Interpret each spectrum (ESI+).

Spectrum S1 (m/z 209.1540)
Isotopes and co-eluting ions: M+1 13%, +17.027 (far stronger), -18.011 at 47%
High (above 30% of base peak): 81.070 [C6H9+] 95.086 [C7H11+] 209.154 [precursor] | Mid (5-30%): 59.037 67.054 [C5H7+] 79.054 [C6H7+] 93.070 [C7H9+] 97.065 [C6H9O+] 107.086 [C8H11+] 109.101 [C8H13+] 114.091 121.101 [C9H13+] 131.086 [C10H11+] 147.117 [C11H15+] 149.096 [C10H13O+] 149.133 [C11H17+] 163.148 [C12H19+] 173.133 [C13H17+] 174.136 191.107 191.143 [C13H19O+] | Low (below 5%): 55.055 [C4H7+] 69.070 [C5H9+] 72.045 83.049 [C5H7O+] 83.085 [C6H11+] 91.054 [C7H7+] 109.065 [C7H9O+] 111.081 [C7H11O+] 133.101 [C10H13+] 135.080 [C9H11O+] 135.117 [C10H15+] 145.101 [C11H13+] 163.112 [C11H15O+] 166.123 192.148
-> Composition C13H21O2+; not identified further. Estimated probability 1.00. Retention time: 1.0 min. Collision energy 30.

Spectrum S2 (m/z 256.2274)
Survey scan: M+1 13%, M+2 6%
High (above 30% of base peak): 67.054 [C5H7+] 69.070 [C5H9+] 81.070 [C6H9+] 83.086 [C6H11+] 95.086 [C7H11+] 97.101 [C7H13+] 109.101 [C8H13+] 111.117 [C8H15+] 121.101 [C9H13+] 123.117 [C9H15+] 203.180 [C15H23+] 221.190 [C15H25O+] 256.228 [precursor] | Mid (5-30%): 55.055 [C4H7+] 57.070 [C4H9+] 85.065 [C5H9O+] 93.070 [C7H9+] 99.081 [C6H11O+] 107.086 [C8H11+] 111.080 [C7H11O+] 119.086 [C9H11+] 125.096 [C8H13O+] 133.101 [C10H13+] 135.117 [C10H15+] 137.096 [C9H13O+] 137.133 [C10H17+] 139.112 [C9H15O+] 147.117 151.112 161.133 [C12H17+] 165.128 179.180 [C13H23+] 221.117 238.218 [C15H28NO+] 239.127 239.200 [C15H27O2+]
-> Composition C15H30NO2+; not identified further. Estimated probability 1.00. Retention time: 1.0 min. Collision energy 30.

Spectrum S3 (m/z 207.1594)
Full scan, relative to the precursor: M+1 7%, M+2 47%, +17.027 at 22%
High (above 30% of base peak): 73.065 [C4H9O+] | Mid (5-30%): 59.049 [C3H7O+] | Low (below 5%): 131.107
-> Ion C10H23O4+, likely [M+H]+ of C10H22O4; structure open. Likely class: Organooxygen compounds. Estimated probability 0.99. Retention time: 1.0 min. Collision energy 30.
Chance of each structure for C10H22O4 [M+H]+: 44% COCC(C)OCC(C)OCC(C)O; 4% 2-[2-(2-methoxypropoxy)propoxy]propan-1-ol, COC(C)COC(C)COC(C)CO; 52% none of these

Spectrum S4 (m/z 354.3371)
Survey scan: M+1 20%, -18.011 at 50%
High (above 30% of base peak): 57.070 [C4H9+] 69.070 [C5H9+] 71.086 [C5H11+] 81.070 [C6H9+] 83.086 [C6H11+] 95.086 [C7H11+] 97.101 [C7H13+] 109.101 [C8H13+] 111.117 [C8H15+] 319.299 [C22H39O+] 354.337 [precursor] | Mid (5-30%): 55.055 [C4H7+] 59.050 67.054 [C5H7+] 85.101 [C6H13+] 87.044 107.086 [C8H11+] 121.101 [C9H13+] 123.117 [C9H15+] 125.132 [C9H17+] 133.102 135.117 [C10H15+] 137.132 [C10H17+] 139.148 147.117 149.133 [C11H17+] 153.128 [C10H17O+] 155.143 161.133 163.149 [C12H19+] 175.148 193.160 [C13H21O+] 301.289 309.316 336.328 337.310 [C22H41O2+]
-> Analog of FA 22:1 amide; mass difference +15.9949, +O. Likely C22H43NO2, observed as [M+H]+. Suggests an extra oxygen (hydroxylated or oxidized form). The link is tentative. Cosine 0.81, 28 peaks. Retention time: 1.0 min. Collision energy 30.

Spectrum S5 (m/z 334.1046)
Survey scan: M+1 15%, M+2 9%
High (above 30% of base peak): 154.056 [C7H10N2S+•] 286.101 [C15H16N3OS+] 334.104 [precursor] | Mid (5-30%): 116.053 [C5H10NS+] 177.048 [C9H9N2S+] | Low (below 5%): 99.092 141.048 146.060 155.064 171.055 188.017 258.106 [C14H16N3S+]
-> Ion C16H20N3OS2+, likely [M+H]+ of C16H19N3OS2; structure open. Estimated probability 0.96. Retention time: 1.0 min. Collision energy 30.

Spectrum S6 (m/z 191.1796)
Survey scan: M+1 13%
High (above 30% of base peak): 107.086 [C8H11+] 121.101 [C9H13+] 124.039 135.117 [C10H15+] 191.179 [precursor] | Mid (5-30%): 55.055 [C4H7+] 57.070 [C4H9+] 59.050 69.070 [C5H9+] 83.086 [C6H11+] 91.054 [C7H7+] 93.070 [C7H9+] 95.086 [C7H11+] 105.070 [C8H9+] 106.029 109.101 [C8H13+] 119.086 [C9H11+] 131.086 133.101 [C10H13+] 147.117 [C11H15+] 149.133 [C11H17+] 173.133 | Low (below 5%): 79.054 [C6H7+] 81.070 [C6H9+] 97.102 123.117 145.101 163.112
-> Composition C14H23+; not identified further. Possibly formed in the source. Estimated probability 1.00. Retention time: 1.0 min. Collision energy 30.

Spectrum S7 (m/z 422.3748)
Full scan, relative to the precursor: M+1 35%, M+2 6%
High (above 30% of base peak): 100.112 [C6H14N+] 297.290 [C18H37N2O+] 323.270 [C19H35N2O2+] 422.374 [precursor] | Mid (5-30%): 197.202 [C12H25N2+] 198.186 [C12H24NO+] 241.191 [C13H25N2O2+] | Low (below 5%): 83.086 180.174 196.170 242.175 280.264
-> Ion C25H48N3O2+, likely [M+H]+ of C25H47N3O2; structure open. Estimated probability 0.98. Retention time: 1.0 min. Collision energy 30.
Chance of each structure for C25H47N3O2 [M+H]+: 23% O=C(CCCCCCCCCCCNC(=O)NC1CCCCC1)NC1CCCCC1 (in silico); 77% none of these

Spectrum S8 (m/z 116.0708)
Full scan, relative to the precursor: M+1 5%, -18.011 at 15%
High (above 30% of base peak): 70.065 [C4H8N+] 82.065 | Mid (5-30%): 55.055 [C4H7+] 59.991 74.096 83.073 99.027 | Low (below 5%): 69.057
-> Ion C5H10NO2+, likely [M+H]+ of C5H9NO2; structure open. Likely class: Carboxylic acids and derivatives. Estimated probability 0.97. Retention time: 1.0 min. Collision energy 30.
Chance of each structure for C5H9NO2 [M+H]+: 49% Proline, O=C(O)C1CCCN1; 51% none of these

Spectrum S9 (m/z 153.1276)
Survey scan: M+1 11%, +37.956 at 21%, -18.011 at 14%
High (above 30% of base peak): 83.049 [C5H7O+] 153.127 [precursor] | Mid (5-30%): 55.055 [C4H7+] 69.034 [C4H5O+] 107.086 [C8H11+] | Low (below 5%): 79.054 93.070 94.065 111.045 111.081 125.096 135.080 136.022
-> Composition C10H17O+; not identified further. Estimated probability 1.00. Retention time: 1.0 min. Collision energy 30.

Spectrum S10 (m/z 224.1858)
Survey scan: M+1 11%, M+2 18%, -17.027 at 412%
High (above 30% of base peak): 73.065 [C4H9O+] | Mid (5-30%): 59.049 [C3H7O+] 131.107 [C7H15O2+] 200.973 207.160 [C10H23O4+] | Low (below 5%): 117.091 [C6H13O2+] 155.975 177.956
-> Ion C10H26NO4+, likely [M+NH4]+ of C10H22O4; structure open. Likely class: Organooxygen compounds. Estimated probability 0.98. Retention time: 1.0 min. Collision energy 30.
Chance of each structure for C10H22O4 [M+NH4]+: 25% COCC(C)OCC(C)OCC(C)O; 75% none of these

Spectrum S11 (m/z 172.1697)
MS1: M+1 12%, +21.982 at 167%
High (above 30% of base peak): 172.170 [precursor] | Mid (5-30%): 72.044 [C3H6NO+] 88.076 [C4H10NO+] 89.071 90.074 102.092 [C5H12NO+] 109.101 [C8H13+] | Low (below 5%): 54.999 55.055 [C4H7+] 57.070 [C4H9+] 58.048 67.054 [C5H7+] 69.070 [C5H9+] 71.049 [C4H7O+] 71.086 [C5H11+] 73.048 73.923 74.060 [C3H8NO+] 83.085 [C6H11+] 84.089 90.068 100.076 [C5H10NO+] 137.060 144.102 154.086
-> Ion C10H22NO+, likely [M+H]+ of C10H21NO; structure open. Estimated probability 0.93. Retention time: 1.0 min. Collision energy 30.
Chance of each structure for C10H21NO [M+H]+: 32% Decanamide, CCCCCCCCCC(N)=O; 68% none of these

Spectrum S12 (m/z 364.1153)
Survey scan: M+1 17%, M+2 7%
High (above 30% of base peak): 154.056 [C7H10N2S+•] 316.112 [C16H18N3O2S+] 364.115 [precursor] | Mid (5-30%): 116.053 [C5H10NS+] 155.064 [C7H11N2S+] 162.055 [C9H8NO2+] 207.059 [C10H11N2OS+] | Low (below 5%): 141.048 176.071 201.065 218.027 288.116
-> Ion C17H22N3O2S2+, likely [M+H]+ of C17H21N3O2S2; structure open. Estimated probability 0.92. Retention time: 1.0 min. Collision energy 30.

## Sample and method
Organism: Arabidopsis thaliana
MS platform: Thermo Q Exactive HF hybrid Orbitrap
Method: HILIC amide, positive mode
Material: plant tissue
Title: Arabidopsis Nit1 knockout metabolomics
